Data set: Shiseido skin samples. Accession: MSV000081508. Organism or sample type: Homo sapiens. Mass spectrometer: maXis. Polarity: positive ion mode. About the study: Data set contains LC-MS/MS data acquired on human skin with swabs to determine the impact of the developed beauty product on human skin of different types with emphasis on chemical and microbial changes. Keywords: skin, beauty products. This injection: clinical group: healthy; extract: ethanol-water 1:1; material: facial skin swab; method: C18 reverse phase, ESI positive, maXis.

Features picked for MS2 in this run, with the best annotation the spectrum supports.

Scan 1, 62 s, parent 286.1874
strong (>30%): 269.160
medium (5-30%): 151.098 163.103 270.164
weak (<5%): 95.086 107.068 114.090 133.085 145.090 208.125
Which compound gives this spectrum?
Ion C11H28NO7+, likely [M+NH4]+ of C11H24O7; structure open. Estimated probability 0.93.
Fragment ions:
- 95.086 C7H11+
- 133.085 C6H13O3+
- 151.098 C6H15O4+
- 269.160 C11H25O7+ (loss of NH3)
Candidates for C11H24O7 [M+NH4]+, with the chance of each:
- 1,3-bis[2-(2-hydroxyethoxy)ethoxy]propan-2-ol, OCCOCCOCC(O)COCCOCCO, p=0.27
- OCCOCC(CO)(COCCO)COCCO, p=0.10
- COCC(O)COCC(O)COCC(O)COC, p=0.05
- COCC(CO)(CO)COCC(CO)(CO)CO, p=0.04
- OCCOCCOCCOCC(CO)(CO)CO, p=0.04
- none of these, p=0.50

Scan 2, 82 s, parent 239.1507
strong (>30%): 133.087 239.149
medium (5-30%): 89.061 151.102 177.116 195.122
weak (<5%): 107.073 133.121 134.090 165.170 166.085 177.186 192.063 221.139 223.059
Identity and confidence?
C10H22O6, seen as [M+H]+; assigned to pentaethylene glycol, OCCOCCOCCOCCOCCO. Likely class: Organooxygen compounds. Estimated probability 0.92.
Fragment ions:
- 89.061 C4H9O2+ from *CCOCCO
- 133.087 C6H13O3+ from *CCOCCOCCO
- 133.121 C7H17O2+
- 195.122 C8H19O5+ (loss of C2H4O)
- 221.139 C10H21O5+ (loss of H2O)
- 239.149 C10H23O6+ precursor
Candidates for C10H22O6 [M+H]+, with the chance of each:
- pentaethylene glycol, OCCOCCOCCOCCOCCO, p=0.92
- none of these, p=0.08

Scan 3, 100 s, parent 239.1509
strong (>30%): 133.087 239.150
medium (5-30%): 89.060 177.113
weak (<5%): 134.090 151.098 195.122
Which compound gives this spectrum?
C10H22O6, seen as [M+H]+; assigned to pentaethylene glycol, OCCOCCOCCOCCOCCO. Likely class: Organooxygen compounds. Estimated probability 0.93.
Fragment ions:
- 89.060 C4H9O2+ from *CCOCCO
- 133.087 C6H13O3+ from *CCOCCOCCO
- 151.098 C6H15O4+ from *OCCOCCOCCO
- 177.113 C8H17O4+ from *CCOCCOCCOCCO
- 195.122 C8H19O5+ (loss of C2H4O)
- 239.150 C10H23O6+ precursor
Candidates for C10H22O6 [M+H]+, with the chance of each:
- pentaethylene glycol, OCCOCCOCCOCCOCCO, p=0.93
- none of these, p=0.07

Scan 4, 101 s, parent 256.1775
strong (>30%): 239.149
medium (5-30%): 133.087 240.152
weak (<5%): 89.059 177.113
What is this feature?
C10H22O6, seen as [M+NH4]+; assigned to pentaethylene glycol, OCCOCCOCCOCCOCCO. Likely class: Organooxygen compounds. Estimated probability 0.91.
Fragment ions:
- 89.059 C4H9O2+ from *CCOCCO
- 133.087 C6H13O3+ from *CCOCCOCCO
- 177.113 C8H17O4+ from *CCOCCOCCOCCO
- 239.149 C10H23O6+ (loss of NH3)
Candidates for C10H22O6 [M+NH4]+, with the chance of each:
- pentaethylene glycol, OCCOCCOCCOCCOCCO, p=0.91
- none of these, p=0.09

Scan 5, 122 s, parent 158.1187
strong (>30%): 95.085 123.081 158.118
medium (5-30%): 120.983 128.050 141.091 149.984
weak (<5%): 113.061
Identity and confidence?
Composition C8H16NO2+; not identified further. Estimated probability 1.00.
Fragment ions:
- 95.085 C7H11+ (loss of CH5NO2)
- 113.061 C6H9O2+ (loss of C2H7N)
- 123.081 C8H11O+ (loss of H2O + NH3)
- 141.091 C8H13O2+ (loss of NH3)
- 158.118 C8H16NO2+ precursor

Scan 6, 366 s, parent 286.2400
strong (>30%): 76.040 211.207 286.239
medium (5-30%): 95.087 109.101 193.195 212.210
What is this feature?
Composition C16H32NO3+; not identified further. Estimated probability 1.00.
Fragment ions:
- 76.040 C2H6NO2+
- 95.087 C7H11+
- 109.101 C8H13+
- 193.195 C14H25+ (loss of C2H7NO3)
- 211.207 C14H27O+ (loss of C2H5NO2)
- 286.239 C16H32NO3+ precursor

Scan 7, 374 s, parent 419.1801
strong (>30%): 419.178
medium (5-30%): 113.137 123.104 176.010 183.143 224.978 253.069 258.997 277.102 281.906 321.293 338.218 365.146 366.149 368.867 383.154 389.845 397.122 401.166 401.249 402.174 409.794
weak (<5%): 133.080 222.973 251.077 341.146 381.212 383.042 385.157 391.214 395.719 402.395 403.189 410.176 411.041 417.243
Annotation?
Level 4: C22H28FN2O3S+.
Fragment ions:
- 133.080 C5H13N2S+
- 401.166 C22H26FN2O2S+ (loss of H2O)
- 419.178 C22H28FN2O3S+ precursor

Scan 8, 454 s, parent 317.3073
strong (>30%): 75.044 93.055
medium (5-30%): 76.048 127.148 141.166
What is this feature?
[M+H]+ of MG O-16:0, C19H40O3. Estimated probability 0.92.
Fragment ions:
- 75.044 C3H7O2+
- 93.055 C3H9O3+
- 127.148 C9H19+
